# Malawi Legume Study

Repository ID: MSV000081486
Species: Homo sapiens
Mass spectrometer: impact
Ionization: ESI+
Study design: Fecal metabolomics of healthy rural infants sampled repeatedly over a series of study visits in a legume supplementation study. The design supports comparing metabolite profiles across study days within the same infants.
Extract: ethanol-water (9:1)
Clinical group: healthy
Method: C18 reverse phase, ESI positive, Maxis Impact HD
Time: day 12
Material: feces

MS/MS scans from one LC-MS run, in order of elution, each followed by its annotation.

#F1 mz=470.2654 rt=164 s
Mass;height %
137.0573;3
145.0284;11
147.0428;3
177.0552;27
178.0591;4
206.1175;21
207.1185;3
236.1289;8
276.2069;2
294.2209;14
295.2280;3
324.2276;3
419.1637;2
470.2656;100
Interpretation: C26H36N3O5+; most likely C26H35N3O5 as [M+H]+. No structure assigned. Confidence 0.92.

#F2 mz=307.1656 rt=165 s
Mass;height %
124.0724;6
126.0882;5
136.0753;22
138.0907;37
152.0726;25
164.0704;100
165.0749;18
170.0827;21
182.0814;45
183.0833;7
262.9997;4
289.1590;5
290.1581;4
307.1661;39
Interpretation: Composition C16H23N2O4+; not identified further. Confidence 0.99.

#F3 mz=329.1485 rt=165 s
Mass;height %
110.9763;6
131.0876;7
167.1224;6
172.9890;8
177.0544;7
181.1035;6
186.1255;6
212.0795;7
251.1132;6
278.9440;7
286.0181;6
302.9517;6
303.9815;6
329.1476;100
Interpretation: No confident match or formula.

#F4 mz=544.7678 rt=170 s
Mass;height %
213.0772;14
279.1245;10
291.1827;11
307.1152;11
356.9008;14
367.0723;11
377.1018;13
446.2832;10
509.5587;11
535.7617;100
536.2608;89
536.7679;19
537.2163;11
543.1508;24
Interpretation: Unknown.

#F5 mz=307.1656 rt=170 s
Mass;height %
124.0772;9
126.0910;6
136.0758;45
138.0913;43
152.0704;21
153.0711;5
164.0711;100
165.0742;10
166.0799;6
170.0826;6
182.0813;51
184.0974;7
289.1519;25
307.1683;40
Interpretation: Composition C16H23N2O4+; not identified further. Confidence 0.99.

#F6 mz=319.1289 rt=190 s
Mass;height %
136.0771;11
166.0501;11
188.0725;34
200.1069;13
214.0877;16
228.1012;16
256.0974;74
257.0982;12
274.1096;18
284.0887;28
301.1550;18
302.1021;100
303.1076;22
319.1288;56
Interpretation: Composition C16H19N2O5+; not identified further. Confidence 0.98.

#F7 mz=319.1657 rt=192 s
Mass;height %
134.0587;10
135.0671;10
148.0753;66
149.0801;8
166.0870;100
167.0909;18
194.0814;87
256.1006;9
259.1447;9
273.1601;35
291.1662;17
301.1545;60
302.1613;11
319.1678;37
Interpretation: C17H23N2O4+; most likely C17H22N2O4 as [M+H]+. No structure assigned. Confidence 0.94.

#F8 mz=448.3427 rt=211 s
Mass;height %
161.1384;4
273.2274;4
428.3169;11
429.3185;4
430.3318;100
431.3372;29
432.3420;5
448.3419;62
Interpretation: Composition C27H46NO4+; not identified further. Class: Steroids and steroid derivatives. Confidence 1.00.

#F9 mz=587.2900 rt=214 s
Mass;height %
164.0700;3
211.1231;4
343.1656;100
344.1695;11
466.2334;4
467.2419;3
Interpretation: C33H39N4O6+; most likely C33H38N4O6 as [M+H]+. No structure assigned. Class: Tetrapyrroles and derivatives. Confidence 0.98.
Structure candidates for C33H38N4O6 [M+H]+, most likely first: 13% C=CC1=C(C)C(Cc2[nH]c(C=C3N=C(CC4NC(=O)C(C)=C4C=C)C(C)=C3CCC(=O)O)c(CCC(=O)O)c2C)NC1=O (in silico) | 87% not listed

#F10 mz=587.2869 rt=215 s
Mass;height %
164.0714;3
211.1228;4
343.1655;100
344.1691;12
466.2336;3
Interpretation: C33H39N4O6+; most likely C33H38N4O6 as [M+H]+. No structure assigned. Class: Tetrapyrroles and derivatives. Confidence 0.98.
Structure candidates for C33H38N4O6 [M+H]+, most likely first: 13% C=CC1=C(C)C(Cc2[nH]c(C=C3N=C(CC4NC(=O)C(C)=C4C=C)C(C)=C3CCC(=O)O)c(CCC(=O)O)c2C)NC1=O (in silico) | 87% not listed

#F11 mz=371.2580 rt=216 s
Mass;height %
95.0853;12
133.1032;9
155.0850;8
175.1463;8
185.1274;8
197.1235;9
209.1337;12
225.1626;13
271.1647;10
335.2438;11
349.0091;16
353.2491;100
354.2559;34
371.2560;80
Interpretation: Composition C24H35O3+; not identified further. Confidence 0.93.

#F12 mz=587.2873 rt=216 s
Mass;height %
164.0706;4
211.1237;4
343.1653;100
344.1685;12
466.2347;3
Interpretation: C33H39N4O6+; most likely C33H38N4O6 as [M+H]+. No structure assigned. Class: Tetrapyrroles and derivatives. Confidence 0.98.
Structure candidates for C33H38N4O6 [M+H]+, most likely first: 13% C=CC1=C(C)C(Cc2[nH]c(C=C3N=C(CC4NC(=O)C(C)=C4C=C)C(C)=C3CCC(=O)O)c(CCC(=O)O)c2C)NC1=O (in silico) | 87% not listed

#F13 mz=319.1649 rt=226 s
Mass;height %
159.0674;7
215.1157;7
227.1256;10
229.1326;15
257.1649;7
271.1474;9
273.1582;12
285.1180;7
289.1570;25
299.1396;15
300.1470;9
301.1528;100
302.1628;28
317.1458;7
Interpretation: C17H23N2O4+; most likely C17H22N2O4 as [M+H]+. No structure assigned. Confidence 0.82.

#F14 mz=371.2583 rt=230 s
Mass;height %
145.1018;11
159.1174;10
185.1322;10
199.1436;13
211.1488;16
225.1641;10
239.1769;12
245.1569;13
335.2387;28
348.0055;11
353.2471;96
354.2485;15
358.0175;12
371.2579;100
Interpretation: Composition C24H35O3+; not identified further. Confidence 1.00.

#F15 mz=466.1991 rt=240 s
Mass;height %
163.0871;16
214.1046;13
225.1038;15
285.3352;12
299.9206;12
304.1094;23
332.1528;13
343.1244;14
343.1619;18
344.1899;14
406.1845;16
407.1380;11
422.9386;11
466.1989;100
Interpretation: No confident match or formula.

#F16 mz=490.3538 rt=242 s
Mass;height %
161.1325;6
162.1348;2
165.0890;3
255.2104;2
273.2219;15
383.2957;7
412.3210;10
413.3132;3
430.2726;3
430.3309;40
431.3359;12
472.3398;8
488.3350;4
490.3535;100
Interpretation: C29H48NO5+; most likely C29H47NO5 as [M+H]+. No structure assigned. Class: Steroids and steroid derivatives. Confidence 0.92.
Structure candidates for C29H47NO5 [M+H]+, most likely first: 15% CC(=O)OC1CC(CO)CNC12OC1CC3C4CCC5CC(O)CCC5(C)C4CCC3(C)C1C2C (in silico) | 3% CC(=O)OC1CCC2(C)C(CCC3C2CCC2(C)C3CC3OC4(NCC(CO)CC4O)C(C)C32)C1 (in silico) | 82% not listed

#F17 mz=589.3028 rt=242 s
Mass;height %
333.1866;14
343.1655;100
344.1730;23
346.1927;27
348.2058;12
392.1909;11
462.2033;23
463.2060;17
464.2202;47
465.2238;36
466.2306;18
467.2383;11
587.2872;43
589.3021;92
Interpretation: C33H41N4O6+; most likely C33H40N4O6 as [M+H]+. No structure assigned. Class: Tetrapyrroles and derivatives. Confidence 0.97.
Structure candidates for C33H40N4O6 [M+H]+, most likely first: 12% CC=C1C(=Cc2[nH]c(C=C3N=C(CC4NC(=O)C(CC)=C4C)C(C)=C3CCC(=O)O)c(CCC(=O)O)c2C)NC(=O)C1C (in silico) | 88% not listed

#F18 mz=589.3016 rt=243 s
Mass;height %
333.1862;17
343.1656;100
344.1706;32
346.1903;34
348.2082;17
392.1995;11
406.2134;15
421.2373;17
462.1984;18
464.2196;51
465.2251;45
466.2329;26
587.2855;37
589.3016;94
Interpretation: C33H41N4O6+; most likely C33H40N4O6 as [M+H]+. No structure assigned. Class: Tetrapyrroles and derivatives. Confidence 0.98.
Structure candidates for C33H40N4O6 [M+H]+, most likely first: 12% CC=C1C(=Cc2[nH]c(C=C3N=C(CC4NC(=O)C(CC)=C4C)C(C)=C3CCC(=O)O)c(CCC(=O)O)c2C)NC(=O)C1C (in silico) | 88% not listed

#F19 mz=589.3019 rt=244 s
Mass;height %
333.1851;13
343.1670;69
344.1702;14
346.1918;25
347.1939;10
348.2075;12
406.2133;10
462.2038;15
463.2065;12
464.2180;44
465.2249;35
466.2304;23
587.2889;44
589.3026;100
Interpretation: C33H41N4O6+; most likely C33H40N4O6 as [M+H]+. No structure assigned. Class: Tetrapyrroles and derivatives. Confidence 0.98.
Structure candidates for C33H40N4O6 [M+H]+, most likely first: 12% CC=C1C(=Cc2[nH]c(C=C3N=C(CC4NC(=O)C(CC)=C4C)C(C)=C3CCC(=O)O)c(CCC(=O)O)c2C)NC(=O)C1C (in silico) | 88% not listed

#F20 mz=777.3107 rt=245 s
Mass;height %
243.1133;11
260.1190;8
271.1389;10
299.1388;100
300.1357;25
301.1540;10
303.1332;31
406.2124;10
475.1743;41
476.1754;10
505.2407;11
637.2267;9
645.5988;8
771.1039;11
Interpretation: No annotation.

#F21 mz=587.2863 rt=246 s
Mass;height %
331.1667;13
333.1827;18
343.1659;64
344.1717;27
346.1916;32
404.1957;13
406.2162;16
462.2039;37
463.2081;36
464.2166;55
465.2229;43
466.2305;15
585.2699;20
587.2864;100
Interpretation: C33H39N4O6+; most likely C33H38N4O6 as [M+H]+. No structure assigned. Class: Tetrapyrroles and derivatives. Confidence 0.95.
Structure candidates for C33H38N4O6 [M+H]+, most likely first: 30% C=CC1=C(C)C(Cc2[nH]c(C=c3[nH]c(=CC4=NC(=O)C(C)C4=CC)c(C)c3CCC(=O)O)c(CCC(=O)O)c2C)NC1=O | 70% not listed

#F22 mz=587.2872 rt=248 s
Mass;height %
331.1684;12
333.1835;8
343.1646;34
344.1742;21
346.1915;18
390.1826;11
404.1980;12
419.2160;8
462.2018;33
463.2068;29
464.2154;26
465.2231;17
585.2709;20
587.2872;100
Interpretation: C33H39N4O6+; most likely C33H38N4O6 as [M+H]+. No structure assigned. Class: Tetrapyrroles and derivatives. Confidence 0.96.
Structure candidates for C33H38N4O6 [M+H]+, most likely first: 30% C=CC1=C(C)C(Cc2[nH]c(C=c3[nH]c(=CC4=NC(=O)C(C)C4=CC)c(C)c3CCC(=O)O)c(CCC(=O)O)c2C)NC1=O | 70% not listed

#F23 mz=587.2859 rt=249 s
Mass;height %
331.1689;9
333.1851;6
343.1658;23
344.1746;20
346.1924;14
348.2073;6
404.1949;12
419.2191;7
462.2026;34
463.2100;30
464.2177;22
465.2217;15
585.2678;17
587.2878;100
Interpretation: C33H39N4O6+; most likely C33H38N4O6 as [M+H]+. No structure assigned. Class: Tetrapyrroles and derivatives. Confidence 0.96.
Structure candidates for C33H38N4O6 [M+H]+, most likely first: 30% C=CC1=C(C)C(Cc2[nH]c(C=c3[nH]c(=CC4=NC(=O)C(C)C4=CC)c(C)c3CCC(=O)O)c(CCC(=O)O)c2C)NC1=O | 70% not listed

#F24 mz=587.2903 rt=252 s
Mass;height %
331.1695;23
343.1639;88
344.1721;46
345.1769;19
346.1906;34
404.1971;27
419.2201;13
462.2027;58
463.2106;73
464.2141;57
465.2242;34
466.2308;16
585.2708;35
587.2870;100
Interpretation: C33H39N4O6+; most likely C33H38N4O6 as [M+H]+. No structure assigned. Class: Tetrapyrroles and derivatives. Confidence 0.96.
Structure candidates for C33H38N4O6 [M+H]+, most likely first: 30% C=CC1=C(C)C(Cc2[nH]c(C=c3[nH]c(=CC4=NC(=O)C(C)C4=CC)c(C)c3CCC(=O)O)c(CCC(=O)O)c2C)NC1=O | 70% not listed

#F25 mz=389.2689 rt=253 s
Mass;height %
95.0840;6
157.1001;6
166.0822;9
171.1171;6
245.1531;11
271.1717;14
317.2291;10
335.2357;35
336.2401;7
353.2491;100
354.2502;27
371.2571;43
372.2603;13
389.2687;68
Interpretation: Composition C24H37O4+; not identified further. Class: Steroids and steroid derivatives. Confidence 1.00.

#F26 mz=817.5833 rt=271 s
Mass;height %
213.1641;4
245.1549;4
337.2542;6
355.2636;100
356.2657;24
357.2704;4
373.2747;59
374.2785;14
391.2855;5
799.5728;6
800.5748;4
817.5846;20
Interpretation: Composition C48H81O10+; not identified further. Class: Steroids and steroid derivatives. Confidence 1.00.
Structure candidates for C24H40O5 [2M+H]+, most likely first: 30% cholic acid, CC(CCC(=O)O)C1CCC2C3C(O)CC4CC(O)CCC4(C)C3CC(O)C12C | 70% not listed

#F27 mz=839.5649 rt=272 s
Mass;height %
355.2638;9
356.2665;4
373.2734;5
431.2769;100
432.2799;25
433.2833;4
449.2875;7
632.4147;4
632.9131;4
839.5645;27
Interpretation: Composition C48H80NaO10+; not identified further. Class: Steroids and steroid derivatives. Confidence 1.00.

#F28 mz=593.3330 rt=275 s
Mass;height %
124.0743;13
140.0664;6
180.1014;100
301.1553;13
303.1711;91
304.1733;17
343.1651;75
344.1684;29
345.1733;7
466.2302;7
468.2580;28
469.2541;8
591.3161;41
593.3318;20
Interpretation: C33H45N4O6+; most likely C33H44N4O6 as [M+H]+. No structure assigned. Class: Tetrapyrroles and derivatives. Confidence 0.94.
Structure candidates for C33H44N4O6 [M+H]+, most likely first: 47% Urobilinogen, CCC1=C(C)C(Cc2[nH]c(Cc3[nH]c(CC4NC(=O)C(C)=C4CC)c(C)c3CCC(=O)O)c(CCC(=O)O)c2C)NC1=O | 14% CCC1=C(C)C(Cc2[nH]c(Cc3[nH]c(CC4NC(=O)C(CC)=C4C)c(C)c3CCC(=O)O)c(CCC(=O)O)c2C)NC1=O | 39% not listed

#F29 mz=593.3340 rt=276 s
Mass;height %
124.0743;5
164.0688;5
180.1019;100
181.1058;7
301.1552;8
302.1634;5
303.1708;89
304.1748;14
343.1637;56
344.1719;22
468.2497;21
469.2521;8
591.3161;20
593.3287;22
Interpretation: C33H45N4O6+; most likely C33H44N4O6 as [M+H]+. No structure assigned. Class: Tetrapyrroles and derivatives. Confidence 0.97.
Structure candidates for C33H44N4O6 [M+H]+, most likely first: 47% Urobilinogen, CCC1=C(C)C(Cc2[nH]c(Cc3[nH]c(CC4NC(=O)C(C)=C4CC)c(C)c3CCC(=O)O)c(CCC(=O)O)c2C)NC1=O | 14% CCC1=C(C)C(Cc2[nH]c(Cc3[nH]c(CC4NC(=O)C(CC)=C4C)c(C)c3CCC(=O)O)c(CCC(=O)O)c2C)NC1=O | 39% not listed

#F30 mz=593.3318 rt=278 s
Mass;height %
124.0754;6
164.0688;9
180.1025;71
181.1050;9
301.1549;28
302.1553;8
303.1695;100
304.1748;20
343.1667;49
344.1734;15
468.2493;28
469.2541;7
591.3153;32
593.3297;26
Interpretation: C33H45N4O6+; most likely C33H44N4O6 as [M+H]+. No structure assigned. Class: Tetrapyrroles and derivatives. Confidence 0.98.
Structure candidates for C33H44N4O6 [M+H]+, most likely first: 47% Urobilinogen, CCC1=C(C)C(Cc2[nH]c(Cc3[nH]c(CC4NC(=O)C(C)=C4CC)c(C)c3CCC(=O)O)c(CCC(=O)O)c2C)NC1=O | 14% CCC1=C(C)C(Cc2[nH]c(Cc3[nH]c(CC4NC(=O)C(CC)=C4C)c(C)c3CCC(=O)O)c(CCC(=O)O)c2C)NC1=O | 39% not listed

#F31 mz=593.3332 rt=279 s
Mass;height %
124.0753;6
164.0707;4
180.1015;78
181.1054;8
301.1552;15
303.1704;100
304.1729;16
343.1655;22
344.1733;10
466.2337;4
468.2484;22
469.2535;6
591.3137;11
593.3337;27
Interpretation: C33H45N4O6+; most likely C33H44N4O6 as [M+H]+. No structure assigned. Class: Tetrapyrroles and derivatives. Confidence 0.99.
Structure candidates for C33H44N4O6 [M+H]+, most likely first: 47% Urobilinogen, CCC1=C(C)C(Cc2[nH]c(Cc3[nH]c(CC4NC(=O)C(C)=C4CC)c(C)c3CCC(=O)O)c(CCC(=O)O)c2C)NC1=O | 14% CCC1=C(C)C(Cc2[nH]c(Cc3[nH]c(CC4NC(=O)C(CC)=C4C)c(C)c3CCC(=O)O)c(CCC(=O)O)c2C)NC1=O | 39% not listed

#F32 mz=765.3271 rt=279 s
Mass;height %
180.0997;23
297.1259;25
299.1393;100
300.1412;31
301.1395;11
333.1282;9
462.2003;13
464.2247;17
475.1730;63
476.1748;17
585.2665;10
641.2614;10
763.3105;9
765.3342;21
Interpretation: Unassigned.

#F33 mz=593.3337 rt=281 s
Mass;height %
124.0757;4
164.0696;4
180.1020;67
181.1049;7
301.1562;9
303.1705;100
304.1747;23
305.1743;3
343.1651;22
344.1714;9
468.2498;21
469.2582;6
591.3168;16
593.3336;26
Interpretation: C33H45N4O6+; most likely C33H44N4O6 as [M+H]+. No structure assigned. Class: Tetrapyrroles and derivatives. Confidence 0.99.
Structure candidates for C33H44N4O6 [M+H]+, most likely first: 47% Urobilinogen, CCC1=C(C)C(Cc2[nH]c(Cc3[nH]c(CC4NC(=O)C(C)=C4CC)c(C)c3CCC(=O)O)c(CCC(=O)O)c2C)NC1=O | 14% CCC1=C(C)C(Cc2[nH]c(Cc3[nH]c(CC4NC(=O)C(CC)=C4C)c(C)c3CCC(=O)O)c(CCC(=O)O)c2C)NC1=O | 39% not listed
